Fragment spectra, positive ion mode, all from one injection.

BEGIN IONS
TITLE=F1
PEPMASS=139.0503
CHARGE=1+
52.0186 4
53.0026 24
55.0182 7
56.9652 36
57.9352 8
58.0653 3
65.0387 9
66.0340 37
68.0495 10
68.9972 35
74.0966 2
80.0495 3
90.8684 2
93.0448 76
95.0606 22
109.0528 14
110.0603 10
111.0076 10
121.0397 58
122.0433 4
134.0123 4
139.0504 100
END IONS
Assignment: Ion C6H7N2O2+, likely [M+H]+ of C6H6N2O2; structure open. It comes off at 85 s.
Candidates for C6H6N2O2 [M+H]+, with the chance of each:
- Urocanic acid, O=C(O)C=Cc1cnc[nH]1: 0.24
- 5H-diazepine-4-carboxylic acid, O=C(O)C1=CN=NC=CC1: 0.07
- 4H-diazepine-7-carboxylic acid, O=C(O)C1=NN=CCC=C1: 0.06
- 1H-1,3-diazepine-7-carboxylic acid, O=C(O)C1=CC=CN=CN1: 0.04
- something else: 0.59
Fragment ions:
- 52.0186: C3H2N+ (loss of C3H5NO2)
- 53.0026: C3HO+ (loss of C3H6N2O)
- 55.0182: C3H3O+ (loss of C3H4N2O)
- 65.0387: C5H5+ (loss of CH2N2O2)
- 66.0340: C4H4N+ (loss of C2H3NO2)
- 68.0495: C4H6N+ (loss of C2HNO2)
- 68.9972: C3HO2+ (loss of C3H6N2)
- 80.0495: C5H6N+ (loss of CHNO2)
- 93.0448: C5H5N2+ (loss of CH2O2)
- 95.0606: C5H7N2+ (loss of CO2)
- 121.0397: C6H5N2O+ (loss of H2O)
- 139.0504: C6H7N2O2+ (precursor)

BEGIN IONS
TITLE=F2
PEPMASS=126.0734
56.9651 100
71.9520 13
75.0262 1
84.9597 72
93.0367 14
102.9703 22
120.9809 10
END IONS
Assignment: No annotation. It comes off at 260 s.

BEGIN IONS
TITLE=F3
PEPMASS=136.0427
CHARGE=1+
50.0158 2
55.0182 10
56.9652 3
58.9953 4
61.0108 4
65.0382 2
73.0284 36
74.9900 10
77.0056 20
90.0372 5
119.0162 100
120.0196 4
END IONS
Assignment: Composition C4H10NO2S+; not identified further. Likely class: Carboxylic acids and derivatives. It comes off at 78 s.
Fragment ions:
- 55.0182: C3H3O+ (loss of CH7NOS)
- 58.9953: C2H3S+ (loss of C2H7NO2)
- 61.0108: C2H5S+ (loss of C2H5NO2)
- 73.0284: C3H5O2+ (loss of CH5NS)
- 74.9900: C2H3OS+ (loss of C2H7NO)
- 77.0056: C2H5OS+ (loss of C2H5NO)
- 90.0372: C3H8NS+ (loss of CH2O2)
- 119.0162: C4H7O2S+ (loss of NH3)

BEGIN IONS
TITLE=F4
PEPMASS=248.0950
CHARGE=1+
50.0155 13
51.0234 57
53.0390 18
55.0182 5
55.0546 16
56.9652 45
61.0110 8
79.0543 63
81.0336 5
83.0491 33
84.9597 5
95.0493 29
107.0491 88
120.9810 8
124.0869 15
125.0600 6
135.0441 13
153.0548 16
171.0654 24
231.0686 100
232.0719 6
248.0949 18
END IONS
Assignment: Best ion formula, uncertain: C10H18NO4S+. It comes off at 252 s.
Fragment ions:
- 50.0155: C4H2+•
- 51.0234: C4H3+
- 53.0390: C4H5+
- 55.0182: C3H3O+
- 55.0546: C4H7+
- 61.0110: C2H5S+
- 79.0543: C6H7+
- 81.0336: C5H5O+
- 83.0491: C5H7O+
- 95.0493: C6H7O+
- 107.0491: C7H7O+
- 125.0600: C7H9O2+
- 135.0441: C8H7O2+
- 153.0548: C8H9O3+ (loss of C2H9NOS)
- 171.0654: C8H11O4+ (loss of C2H7NS)
- 231.0686: C10H15O4S+ (loss of NH3)
- 248.0949: C10H18NO4S+ (precursor)

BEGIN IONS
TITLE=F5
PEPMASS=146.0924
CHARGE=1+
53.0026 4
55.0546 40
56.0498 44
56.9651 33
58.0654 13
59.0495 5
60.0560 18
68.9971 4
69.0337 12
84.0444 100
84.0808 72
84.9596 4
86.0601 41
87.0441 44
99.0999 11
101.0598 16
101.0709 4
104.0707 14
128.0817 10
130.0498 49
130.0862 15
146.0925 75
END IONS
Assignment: Ion C5H12N3O2+, likely [M+H]+ of C5H11N3O2; structure open. It comes off at 84 s.
Candidates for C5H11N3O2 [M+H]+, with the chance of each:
- 4-guanidinobutanoic acid, NC(N)=NCCCC(=O)O: 0.27
- something else: 0.73
Fragment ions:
- 53.0026: C3HO+ (loss of C2H11N3O)
- 55.0546: C4H7+ (loss of CH5N3O2)
- 56.0498: C3H6N+ (loss of C2H6N2O2)
- 58.0654: C3H8N+ (loss of C2H4N2O2)
- 59.0495: C3H7O+ (loss of C2H5N3O)
- 69.0337: C4H5O+ (loss of CH7N3O)
- 84.0444: C4H6NO+ (loss of CH6N2O)
- 86.0601: C4H8NO+ (loss of CH4N2O)
- 87.0441: C4H7O2+ (loss of CH5N3)
- 101.0709: C4H9N2O+ (loss of CH3NO)
- 104.0707: C4H10NO2+ (loss of CH2N2)
- 128.0817: C5H10N3O+ (loss of H2O)
- 146.0925: C5H12N3O2+ (precursor)

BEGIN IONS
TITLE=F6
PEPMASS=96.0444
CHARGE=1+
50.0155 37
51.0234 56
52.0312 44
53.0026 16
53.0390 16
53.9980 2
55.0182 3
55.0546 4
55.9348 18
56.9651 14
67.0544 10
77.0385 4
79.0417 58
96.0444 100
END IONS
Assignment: Composition C5H6NO+; not identified further. It comes off at 114 s.
Fragment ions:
- 50.0155: C4H2+•
- 51.0234: C4H3+ (loss of CH3NO)
- 53.0026: C3HO+ (loss of C2H5N)
- 53.0390: C4H5+ (loss of HNCO)
- 55.0182: C3H3O+ (loss of C2H3N)
- 79.0417: C5H5N+•
- 96.0444: C5H6NO+ (precursor)

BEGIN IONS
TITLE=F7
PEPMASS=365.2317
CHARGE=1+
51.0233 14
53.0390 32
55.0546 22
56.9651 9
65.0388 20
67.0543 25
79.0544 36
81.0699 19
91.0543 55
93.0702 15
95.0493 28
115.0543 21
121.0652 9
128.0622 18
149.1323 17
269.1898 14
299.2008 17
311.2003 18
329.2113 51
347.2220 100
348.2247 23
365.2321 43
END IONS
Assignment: Composition C21H33O5+; not identified further. Likely class: Steroids and steroid derivatives. It comes off at 440 s.
Fragment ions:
- 51.0233: C4H3+
- 53.0390: C4H5+
- 55.0546: C4H7+
- 65.0388: C5H5+
- 67.0543: C5H7+
- 79.0544: C6H7+
- 81.0699: C6H9+
- 91.0543: C7H7+
- 93.0702: C7H9+
- 95.0493: C6H7O+
- 115.0543: C9H7+
- 121.0652: C8H9O+
- 128.0622: C10H8+•
- 149.1323: C11H17+
- 269.1898: C19H25O+ (loss of C2H8O4)
- 299.2008: C20H27O2+ (loss of CH6O3)
- 311.2003: C21H27O2+ (loss of 3 H2O)
- 329.2113: C21H29O3+ (loss of 2 H2O)
- 347.2220: C21H31O4+ (loss of H2O)
- 365.2321: C21H33O5+ (precursor)

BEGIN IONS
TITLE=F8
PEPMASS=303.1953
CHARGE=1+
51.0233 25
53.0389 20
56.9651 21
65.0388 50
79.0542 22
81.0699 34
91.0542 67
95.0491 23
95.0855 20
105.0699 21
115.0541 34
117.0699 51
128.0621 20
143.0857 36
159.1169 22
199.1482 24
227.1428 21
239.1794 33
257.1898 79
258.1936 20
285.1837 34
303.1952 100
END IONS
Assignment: Composition C19H27O3+; not identified further. It comes off at 433 s.
Fragment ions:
- 51.0233: C4H3+
- 53.0389: C4H5+
- 65.0388: C5H5+
- 79.0542: C6H7+
- 81.0699: C6H9+
- 91.0542: C7H7+
- 95.0491: C6H7O+
- 95.0855: C7H11+
- 105.0699: C8H9+
- 115.0541: C9H7+
- 117.0699: C9H9+
- 128.0621: C10H8+•
- 143.0857: C11H11+
- 159.1169: C12H15+
- 199.1482: C15H19+
- 227.1428: C16H19O+ (loss of C3H8O2)
- 239.1794: C18H23+ (loss of CH2O2 + H2O)
- 257.1898: C18H25O+ (loss of CH2O2)
- 303.1952: C19H27O3+ (precursor)

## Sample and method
Species: Homo sapiens
Instrument: Q Exactive
Clinical group: first episode psychosis
Material: plasma
Dataset: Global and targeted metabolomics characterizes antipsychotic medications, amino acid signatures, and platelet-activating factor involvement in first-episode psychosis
